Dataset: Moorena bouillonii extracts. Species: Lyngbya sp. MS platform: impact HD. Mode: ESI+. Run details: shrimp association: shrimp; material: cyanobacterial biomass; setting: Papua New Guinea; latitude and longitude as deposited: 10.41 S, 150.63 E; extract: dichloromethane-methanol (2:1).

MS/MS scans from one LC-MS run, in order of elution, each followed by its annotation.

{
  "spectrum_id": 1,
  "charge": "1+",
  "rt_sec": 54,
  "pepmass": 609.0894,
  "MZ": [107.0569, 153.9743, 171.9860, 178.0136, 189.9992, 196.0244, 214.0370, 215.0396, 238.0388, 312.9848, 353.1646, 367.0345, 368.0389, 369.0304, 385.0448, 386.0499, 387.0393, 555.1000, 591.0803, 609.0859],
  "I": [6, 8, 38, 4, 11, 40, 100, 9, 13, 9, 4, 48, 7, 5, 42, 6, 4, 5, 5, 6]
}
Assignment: Formula C22H18ClFN8O10 ([M+H]+), rings plus double bonds: 17. No structure assigned.
Annotated peaks: 238.0388 C7H10ClFN3O3+; 555.1000 C22H16FN8O9+ (H3ClO lost); 591.0803 C22H17ClFN8O9+ (H2O lost); 609.0859 C22H19ClFN8O10+ precursor

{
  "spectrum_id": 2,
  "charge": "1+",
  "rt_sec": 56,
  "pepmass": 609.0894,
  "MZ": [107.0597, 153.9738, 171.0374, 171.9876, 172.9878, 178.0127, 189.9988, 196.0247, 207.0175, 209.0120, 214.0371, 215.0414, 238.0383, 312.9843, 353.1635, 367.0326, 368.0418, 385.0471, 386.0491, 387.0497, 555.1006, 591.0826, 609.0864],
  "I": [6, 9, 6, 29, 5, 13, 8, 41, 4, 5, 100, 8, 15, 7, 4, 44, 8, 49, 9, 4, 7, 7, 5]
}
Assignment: C19H20ClF2N8O11+ fits the precursor and fragments; [M+H]+ of C19H19ClF2N8O11. Structure not assigned.
Annotated peaks: 107.0597 C6H7N2+; 555.1006 C19H20ClN8O10+ (F2O lost); 609.0864 C19H20ClF2N8O11+ precursor

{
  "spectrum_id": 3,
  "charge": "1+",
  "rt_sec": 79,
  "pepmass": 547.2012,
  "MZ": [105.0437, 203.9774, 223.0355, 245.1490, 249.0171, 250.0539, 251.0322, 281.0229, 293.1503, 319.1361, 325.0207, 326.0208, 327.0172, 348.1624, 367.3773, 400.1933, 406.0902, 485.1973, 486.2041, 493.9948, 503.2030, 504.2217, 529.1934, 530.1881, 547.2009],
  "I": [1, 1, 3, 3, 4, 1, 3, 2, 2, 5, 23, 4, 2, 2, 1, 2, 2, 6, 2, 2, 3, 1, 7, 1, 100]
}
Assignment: Formula C24H25F3N8O4 ([M+H]+), rings plus double bonds: 15. No structure assigned.
Annotated peaks: 400.1933 C21H24F2N5O+; 406.0902 C21H11F3N5O+; 485.1973 C23H25F2N7O3+•; 486.2041 C23H26F2N7O3+ (CFNO lost); 529.1934 C24H24F3N8O3+ (H2O lost); 547.2009 C24H26F3N8O4+ precursor

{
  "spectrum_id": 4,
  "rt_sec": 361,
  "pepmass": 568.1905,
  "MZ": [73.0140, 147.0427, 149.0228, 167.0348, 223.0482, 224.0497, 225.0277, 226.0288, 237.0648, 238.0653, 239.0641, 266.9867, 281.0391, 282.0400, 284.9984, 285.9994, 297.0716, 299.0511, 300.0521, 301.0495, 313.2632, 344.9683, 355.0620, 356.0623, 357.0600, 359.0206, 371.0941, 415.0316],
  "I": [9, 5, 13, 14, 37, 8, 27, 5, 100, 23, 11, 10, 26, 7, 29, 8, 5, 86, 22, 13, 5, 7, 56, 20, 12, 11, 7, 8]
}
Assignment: Not annotated.

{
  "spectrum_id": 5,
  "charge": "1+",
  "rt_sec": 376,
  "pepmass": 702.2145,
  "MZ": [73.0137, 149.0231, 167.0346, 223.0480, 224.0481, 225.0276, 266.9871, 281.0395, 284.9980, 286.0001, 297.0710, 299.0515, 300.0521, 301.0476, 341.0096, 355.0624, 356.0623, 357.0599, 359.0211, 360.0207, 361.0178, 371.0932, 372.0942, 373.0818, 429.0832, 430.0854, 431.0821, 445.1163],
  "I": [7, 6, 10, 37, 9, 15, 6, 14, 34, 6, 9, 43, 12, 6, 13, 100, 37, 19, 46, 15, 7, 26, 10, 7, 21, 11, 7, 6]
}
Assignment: Formula only (level 4): C30H34F3N3O13, [M+H]+.
Annotated peaks: 149.0231 C8H5O3+; 223.0480 C11H6F3N2+; 225.0276 C10H4F3N2O+; 431.0821 C17H19O13+
